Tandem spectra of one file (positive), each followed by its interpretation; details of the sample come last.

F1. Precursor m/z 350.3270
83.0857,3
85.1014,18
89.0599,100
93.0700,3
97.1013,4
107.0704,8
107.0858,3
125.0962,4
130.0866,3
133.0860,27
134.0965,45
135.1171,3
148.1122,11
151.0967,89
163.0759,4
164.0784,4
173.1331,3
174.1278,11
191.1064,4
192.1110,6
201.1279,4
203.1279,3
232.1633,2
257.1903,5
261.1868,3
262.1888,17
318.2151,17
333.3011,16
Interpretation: Likely formula C19H40O4 ([M+NH4]+, ion C19H44NO4+). (p = 0.92). Observed at 11.2 min.
Peak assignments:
  333.3011: C19H41O4+ (NH3 lost)
  151.0967: C6H15O4+ (C13H29N lost)
  107.0704: C4H11O3+
  85.1014: C6H13+
Possible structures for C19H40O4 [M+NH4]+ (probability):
  0.51 2-[2-(2-tridecoxyethoxy)ethoxy]ethanol, CCCCCCCCCCCCCOCCOCCOCCO
  0.49 other

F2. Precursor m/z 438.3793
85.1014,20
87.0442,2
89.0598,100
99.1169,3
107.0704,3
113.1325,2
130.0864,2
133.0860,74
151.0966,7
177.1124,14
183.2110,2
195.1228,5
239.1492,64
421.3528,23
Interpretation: Likely formula C23H48O6 ([M+NH4]+, ion C23H52NO6+). (p = 0.99). Observed at 11.0 min.
Peak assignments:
  421.3528: C23H49O6+ (NH3 lost)
  239.1492: C10H23O6+ (C13H29N lost)
  195.1228: C8H19O5+
  151.0966: C6H15O4+
  85.1014: C6H13+
Possible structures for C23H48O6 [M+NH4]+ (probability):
  0.30 2-[2-[2-[2-(2-tridecoxyethoxy)ethoxy]ethoxy]ethoxy]ethanol, CCCCCCCCCCCCCOCCOCCOCCOCCOCCO
  0.70 other

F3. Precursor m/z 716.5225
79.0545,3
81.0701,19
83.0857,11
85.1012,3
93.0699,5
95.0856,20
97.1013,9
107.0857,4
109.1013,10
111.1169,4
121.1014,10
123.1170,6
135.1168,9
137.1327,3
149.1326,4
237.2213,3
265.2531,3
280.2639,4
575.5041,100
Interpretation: phosphatidylethanolamine; PE 34:2; C39H74NO8P; [M+H]+. Observed at 11.1 min.
Peak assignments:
  575.5041: C37H67O4+ (C2H8NO4P lost)
  135.1168: C10H15+
  123.1170: C9H15+
  121.1014: C9H13+
  109.1013: C8H13+
  107.0857: C8H11+
  97.1013: C7H13+
  95.0856: C7H11+
  93.0699: C7H9+
  83.0857: C6H11+
  81.0701: C6H9+

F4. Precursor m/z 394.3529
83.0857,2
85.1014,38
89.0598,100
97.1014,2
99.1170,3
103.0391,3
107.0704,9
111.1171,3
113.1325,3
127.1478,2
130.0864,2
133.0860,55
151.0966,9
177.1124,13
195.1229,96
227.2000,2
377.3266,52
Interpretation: Likely formula C21H44O5 ([M+NH4]+, ion C21H48NO5+). (p = 0.99). Observed at 10.9 min.
Peak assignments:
  377.3266: C21H45O5+ (NH3 lost)
  195.1229: C8H19O5+ (C13H29N lost)
  151.0966: C6H15O4+
  107.0704: C4H11O3+
  85.1014: C6H13+
Possible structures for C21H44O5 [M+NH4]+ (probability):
  0.39 2-[2-[2-(2-tridecoxyethoxy)ethoxy]ethoxy]ethanol, CCCCCCCCCCCCCOCCOCCOCCOCCO
  0.11 2-[2-[2-[2-(11-methyldodecoxy)ethoxy]ethoxy]ethoxy]ethanol, CC(C)CCCCCCCCCCOCCOCCOCCOCCO
  0.03 CCCCCCCCCC(C)CCOCCOCCOCCOCCO (in silico)
  0.47 other

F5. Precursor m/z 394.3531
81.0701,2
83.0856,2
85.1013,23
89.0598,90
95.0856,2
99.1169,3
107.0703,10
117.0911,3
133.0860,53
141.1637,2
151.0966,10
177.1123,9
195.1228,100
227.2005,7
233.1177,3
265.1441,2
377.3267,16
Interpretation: Likely formula C21H44O5 ([M+NH4]+, ion C21H48NO5+). Likely class: Organooxygen compounds. (p = 0.96). Observed at 11.1 min.
Peak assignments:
  377.3267: C21H45O5+ (NH3 lost)
  195.1228: C8H19O5+ (C13H29N lost)
  151.0966: C6H15O4+
  107.0703: C4H11O3+
  85.1013: C6H13+
Possible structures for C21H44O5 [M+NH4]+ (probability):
  0.13 2-[2-[2-(2-tridecoxyethoxy)ethoxy]ethoxy]ethanol, CCCCCCCCCCCCCOCCOCCOCCOCCO
  0.06 2-[2-[2-(2-tridecan-7-yloxyethoxy)ethoxy]ethoxy]ethanol, CCCCCCC(CCCCCC)OCCOCCOCCOCCO
  0.04 CCCCCCCCCCCC(C)OCCOCCOCCOCCO (in silico)
  0.77 other

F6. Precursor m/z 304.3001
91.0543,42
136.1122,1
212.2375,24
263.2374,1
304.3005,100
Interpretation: Composition C21H38N+; not identified further. (p = 1.00). Observed at 11.3 min.
Peak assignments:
  304.3005: precursor
  212.2375: C14H30N+ (C7H8 lost)
  91.0543: C7H7+

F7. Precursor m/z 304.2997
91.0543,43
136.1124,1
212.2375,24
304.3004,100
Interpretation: Composition C21H38N+; not identified further. Likely class: Benzene and substituted derivatives. (p = 1.00). Observed at 10.8 min.
Peak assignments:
  304.3004: precursor
  212.2375: C14H30N+ (C7H8 lost)
  91.0543: C7H7+

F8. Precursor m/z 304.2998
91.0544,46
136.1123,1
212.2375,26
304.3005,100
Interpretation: Composition C21H38N+; not identified further. (p = 1.00). Observed at 10.9 min.
Peak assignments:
  304.3005: precursor
  212.2375: C14H30N+ (C7H8 lost)
  91.0544: C7H7+

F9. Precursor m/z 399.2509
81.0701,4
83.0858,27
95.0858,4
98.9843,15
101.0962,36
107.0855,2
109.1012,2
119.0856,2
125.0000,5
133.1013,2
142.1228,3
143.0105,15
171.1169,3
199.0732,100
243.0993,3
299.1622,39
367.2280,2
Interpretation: Neutral formula C18H39O7P ([M+H]+); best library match Tri(butoxyethyl)phosphate, SMILES CCCCOCCOP(=O)(OCCOCCCC)OCCOCCCC. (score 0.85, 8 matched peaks). Observed at 10.9 min.
Peak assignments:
  299.1622: C12H28O6P+ (C6H12O lost)
  243.0993: C8H20O6P+ (C10H20O lost)
  199.0732: C6H16O5P+
  143.0105: C2H8O5P+
  125.0000: C2H6O4P+
  101.0962: C6H13O+
  98.9843: H4O4P+
  83.0858: C6H11+

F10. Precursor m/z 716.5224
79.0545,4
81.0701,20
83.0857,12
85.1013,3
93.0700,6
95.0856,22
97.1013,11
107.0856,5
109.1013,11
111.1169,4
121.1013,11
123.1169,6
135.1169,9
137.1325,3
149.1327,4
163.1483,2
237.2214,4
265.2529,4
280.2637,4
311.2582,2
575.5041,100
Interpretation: Fragments are those of a phosphatidylethanolamine. Mass fits PE 34:2, C39H74NO8P, as [M+H]+. Observed at 10.8 min.
Peak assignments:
  575.5041: C37H67O4+ (C2H8NO4P lost)
  265.2529: C18H33O+
  149.1327: C11H17+
  135.1169: C10H15+
  123.1169: C9H15+
  121.1013: C9H13+
  111.1169: C8H15+
  109.1013: C8H13+
  107.0856: C8H11+
  97.1013: C7H13+
  95.0856: C7H11+
  93.0700: C7H9+
  83.0857: C6H11+
  81.0701: C6H9+

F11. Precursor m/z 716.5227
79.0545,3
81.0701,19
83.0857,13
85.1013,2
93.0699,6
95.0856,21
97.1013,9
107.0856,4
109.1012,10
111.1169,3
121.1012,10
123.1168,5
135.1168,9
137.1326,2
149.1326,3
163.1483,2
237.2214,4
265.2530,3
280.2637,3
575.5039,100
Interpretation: [M+H]+ of PE 34:2, C39H74NO8P (rule-based lipid annotation). Sum composition; the individual chains are not resolved. Observed at 11.0 min.
Peak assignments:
  575.5039: C37H67O4+ (C2H8NO4P lost)
  135.1168: C10H15+
  123.1168: C9H15+
  121.1012: C9H13+
  109.1012: C8H13+
  107.0856: C8H11+
  97.1013: C7H13+
  95.0856: C7H11+
  93.0699: C7H9+
  83.0857: C6H11+
  81.0701: C6H9+

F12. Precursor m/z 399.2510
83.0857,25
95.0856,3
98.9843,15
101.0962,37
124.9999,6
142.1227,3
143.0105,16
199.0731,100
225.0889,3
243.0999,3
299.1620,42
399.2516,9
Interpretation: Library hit: Tri(butoxyethyl)phosphate; C18H39O7P; [M+H]+; C(COCCCC)OP(=O)(OCCOCCCC)OCCOCCCC. Stereochemistry is not determined. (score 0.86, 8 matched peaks). Observed at 11.1 min.
Peak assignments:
  399.2516: precursor
  299.1620: C12H28O6P+ (C6H12O lost)
  243.0999: C8H20O6P+ (C10H20O lost)
  225.0889: C8H18O5P+ (C10H22O2 lost)
  199.0731: C6H16O5P+
  143.0105: C2H8O5P+
  124.9999: C2H6O4P+
  101.0962: C6H13O+
  98.9843: H4O4P+
  83.0857: C6H11+

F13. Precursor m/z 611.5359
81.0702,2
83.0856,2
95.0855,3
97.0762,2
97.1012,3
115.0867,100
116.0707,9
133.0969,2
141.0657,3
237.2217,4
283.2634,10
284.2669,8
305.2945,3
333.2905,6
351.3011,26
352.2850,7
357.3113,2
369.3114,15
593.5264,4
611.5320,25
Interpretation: Likely formula C36H70N2O5 ([M+H]+, ion C36H71N2O5+). Likely class: Carboxylic acids and derivatives. (p = 0.97). Observed at 10.8 min.
Peak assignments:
  611.5320: precursor
  369.3114: C21H41N2O3+
  352.2850: C21H38NO3+
  351.3011: C21H39N2O2+
  333.2905: C21H37N2O+
  283.2634: C18H35O2+
  116.0707: C5H10NO2+
  115.0867: C5H11N2O+
Possible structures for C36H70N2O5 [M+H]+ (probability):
  0.08 CCCCCCCCCCCCCC(CC(=O)NC(CCCN)C(=O)O)OC(=O)CCCCCCCCCCCC(C)C (in silico)
  0.03 CCCCCCCCCCCCCCC(=O)OC(CCCCCCCCCCCCC)CC(=O)NC(CCCN)C(=O)O (in silico)
  0.03 CC(C)CCCCCCCCCCCC(=O)OC(CCCCCCCCCCC(C)C)CC(=O)NC(CCCN)C(=O)O (in silico)
  0.86 other

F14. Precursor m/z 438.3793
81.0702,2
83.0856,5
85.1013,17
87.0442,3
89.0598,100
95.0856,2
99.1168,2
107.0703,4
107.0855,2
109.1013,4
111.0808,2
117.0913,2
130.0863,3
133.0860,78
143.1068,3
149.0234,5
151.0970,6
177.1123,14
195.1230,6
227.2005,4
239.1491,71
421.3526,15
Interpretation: Likely formula C23H48O6 ([M+NH4]+, ion C23H52NO6+). Likely class: Organooxygen compounds. (p = 0.97). Observed at 11.1 min.
Peak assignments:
  421.3526: C23H49O6+ (NH3 lost)
  239.1491: C10H23O6+ (C13H29N lost)
  227.2005: C14H27O2+
  195.1230: C8H19O5+
  151.0970: C6H15O4+
  85.1013: C6H13+
  83.0856: C6H11+
Possible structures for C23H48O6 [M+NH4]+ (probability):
  0.30 2-[2-[2-[2-(2-tridecoxyethoxy)ethoxy]ethoxy]ethoxy]ethanol, CCCCCCCCCCCCCOCCOCCOCCOCCOCCO
  0.70 other

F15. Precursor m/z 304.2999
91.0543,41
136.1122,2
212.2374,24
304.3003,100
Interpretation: Likely formula C21H38N ([M]+, ion C21H38N+). Likely class: Benzene and substituted derivatives. (p = 0.87). Observed at 11.0 min.
Peak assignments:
  304.3003: precursor
  212.2374: C14H30N+ (C7H8 lost)
  91.0543: C7H7+
Possible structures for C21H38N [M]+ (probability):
  0.30 Benzododecinium, CCCCCCCCCCCC[N+](C)(C)Cc1ccccc1
  0.05 benzyl-dodecan-2-yl-dimethylazanium, CCCCCCCCCCC(C)[N+](C)(C)Cc1ccccc1
  0.65 other

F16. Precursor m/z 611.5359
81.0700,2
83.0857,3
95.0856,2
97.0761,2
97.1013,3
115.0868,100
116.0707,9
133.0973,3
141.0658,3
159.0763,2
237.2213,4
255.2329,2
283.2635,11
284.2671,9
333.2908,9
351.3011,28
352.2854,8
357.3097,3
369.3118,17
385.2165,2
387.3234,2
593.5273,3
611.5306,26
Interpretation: Likely formula C36H70N2O5 ([M+H]+, ion C36H71N2O5+). (p = 0.97). Observed at 10.9 min.
Peak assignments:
  611.5306: precursor
  369.3118: C21H41N2O3+
  352.2854: C21H38NO3+
  351.3011: C21H39N2O2+
  333.2908: C21H37N2O+
  283.2635: C18H35O2+
  116.0707: C5H10NO2+
  115.0868: C5H11N2O+
Possible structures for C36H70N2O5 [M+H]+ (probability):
  0.08 CCCCCCCCCCCCCC(CC(=O)NC(CCCN)C(=O)O)OC(=O)CCCCCCCCCCCC(C)C (in silico)
  0.03 CCCCCCCCCCCCCCC(=O)OC(CCCCCCCCCCCCC)CC(=O)NC(CCCN)C(=O)O (in silico)
  0.03 CC(C)CCCCCCCCCCCC(=O)OC(CCCCCCCCCCC(C)C)CC(=O)NC(CCCN)C(=O)O (in silico)
  0.86 other

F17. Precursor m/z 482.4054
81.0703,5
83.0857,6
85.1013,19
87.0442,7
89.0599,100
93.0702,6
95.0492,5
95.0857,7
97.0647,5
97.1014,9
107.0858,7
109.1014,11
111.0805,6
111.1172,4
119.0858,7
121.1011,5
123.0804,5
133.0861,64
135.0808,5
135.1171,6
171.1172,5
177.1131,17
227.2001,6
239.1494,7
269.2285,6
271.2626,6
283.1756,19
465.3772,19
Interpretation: Likely formula C25H52O7 ([M+NH4]+, ion C25H56NO7+). Likely class: Organooxygen compounds. (p = 0.94). Observed at 11.1 min.
Peak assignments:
  283.1756: C12H27O7+ (C13H29N lost)
  239.1494: C10H23O6+
  227.2001: C14H27O2+
  171.1172: C13H15+
  135.1171: C10H15+
  135.0808: C9H11O+
  123.0804: C8H11O+
  121.1011: C9H13+
  119.0858: C9H11+
  111.1172: C8H15+
  111.0805: C7H11O+
  109.1014: C8H13+
  107.0858: C8H11+
  97.1014: C7H13+
  97.0647: C6H9O+
  95.0857: C7H11+
  95.0492: C6H7O+
  93.0702: C7H9+
  87.0442: C4H7O2+
  85.1013: C6H13+
  83.0857: C6H11+
  81.0703: C6H9+
Possible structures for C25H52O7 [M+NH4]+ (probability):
  0.30 CCCCCCCCCCCCCOCCOCCOCCOCCOCCOCCO
  0.09 CC(C)CCCCCCCCCCOCCOCCOCCOCCOCCOCCO
  0.61 other

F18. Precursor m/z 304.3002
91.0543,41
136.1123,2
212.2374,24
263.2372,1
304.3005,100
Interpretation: Composition C21H38N+; not identified further. (p = 1.00). Observed at 11.2 min.
Peak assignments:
  304.3005: precursor
  212.2374: C14H30N+ (C7H8 lost)
  91.0543: C7H7+

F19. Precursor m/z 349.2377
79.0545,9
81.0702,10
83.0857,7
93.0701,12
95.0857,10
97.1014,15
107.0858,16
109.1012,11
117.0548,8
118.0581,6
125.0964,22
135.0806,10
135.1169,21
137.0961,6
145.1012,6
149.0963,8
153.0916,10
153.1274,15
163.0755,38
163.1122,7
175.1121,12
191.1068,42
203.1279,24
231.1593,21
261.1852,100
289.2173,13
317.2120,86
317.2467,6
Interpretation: Composition C21H33O4+; not identified further. (p = 1.00). Observed at 11.2 min.
Peak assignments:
  317.2120: C20H29O3+ (CH4O lost)
  289.2173: C19H29O2+ (C2H4O2 lost)
  261.1852: C17H25O2+ (C4H8O2 lost)
  231.1593: C12H23O4+ (C9H10 lost)
  203.1279: C10H19O4+ (C11H14 lost)
  191.1068: C12H15O2+ (C9H18O2 lost)
  175.1121: C12H15O+ (C9H18O3 lost)
  163.1122: C11H15O+ (C10H18O3 lost)
  163.0755: C10H11O2+ (C11H22O2 lost)
  153.1274: C10H17O+ (C11H16O3 lost)
  153.0916: C9H13O2+ (C12H20O2 lost)
  149.0963: C10H13O+
  145.1012: C11H13+
  137.0961: C9H13O+
  135.1169: C10H15+
  135.0806: C9H11O+
  125.0964: C8H13O+
  117.0548: C5H9O3+
  109.1012: C8H13+
  107.0858: C8H11+
  97.1014: C7H13+
  95.0857: C7H11+
  93.0701: C7H9+
  83.0857: C6H11+
  81.0702: C6H9+
  79.0545: C6H7+

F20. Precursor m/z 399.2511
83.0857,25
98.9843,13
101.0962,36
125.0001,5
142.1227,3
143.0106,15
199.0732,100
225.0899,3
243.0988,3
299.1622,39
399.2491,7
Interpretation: [M+H]+, C18H39O7P, C(COCCCC)OP(=O)(OCCOCCCC)OCCOCCCC, Tri(butoxyethyl)phosphate [level 2] A positional isomer or stereoisomer could give the same spectrum. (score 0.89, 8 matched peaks). Observed at 11.3 min.
Peak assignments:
  399.2491: precursor
  299.1622: C12H28O6P+ (C6H12O lost)
  243.0988: C8H20O6P+ (C10H20O lost)
  199.0732: C6H16O5P+
  143.0106: C2H8O5P+
  125.0001: C2H6O4P+
  101.0962: C6H13O+
  98.9843: H4O4P+
  83.0857: C6H11+

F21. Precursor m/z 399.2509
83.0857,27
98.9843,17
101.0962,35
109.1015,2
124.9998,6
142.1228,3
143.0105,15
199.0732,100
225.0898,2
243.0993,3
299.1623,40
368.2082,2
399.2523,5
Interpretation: C18H39O7P, seen as [M+H]+. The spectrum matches Tri(butoxyethyl)phosphate, CCCCOCCOP(=O)(OCCOCCCC)OCCOCCCC (MSI level 2). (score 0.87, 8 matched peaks). Observed at 11.2 min.
Peak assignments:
  399.2523: precursor
  299.1623: C12H28O6P+ (C6H12O lost)
  243.0993: C8H20O6P+ (C10H20O lost)
  225.0898: C8H18O5P+ (C10H22O2 lost)
  199.0732: C6H16O5P+
  143.0105: C2H8O5P+
  124.9998: C2H6O4P+
  101.0962: C6H13O+
  98.9843: H4O4P+
  83.0857: C6H11+

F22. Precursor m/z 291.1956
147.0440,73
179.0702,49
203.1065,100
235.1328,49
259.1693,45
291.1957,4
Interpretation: Composition C18H27O3+; not identified further. (p = 1.00). Observed at 10.7 min.
Peak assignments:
  291.1957: precursor
  259.1693: C17H23O2+ (CH4O lost)
  235.1328: C14H19O3+ (C4H8 lost)
  203.1065: C13H15O2+ (C5H12O lost)
  179.0702: C10H11O3+ (C8H16 lost)
  147.0440: C9H7O2+ (C9H20O lost)

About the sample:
Source given for the study: environmental samples
MS platform: Q Exactive
This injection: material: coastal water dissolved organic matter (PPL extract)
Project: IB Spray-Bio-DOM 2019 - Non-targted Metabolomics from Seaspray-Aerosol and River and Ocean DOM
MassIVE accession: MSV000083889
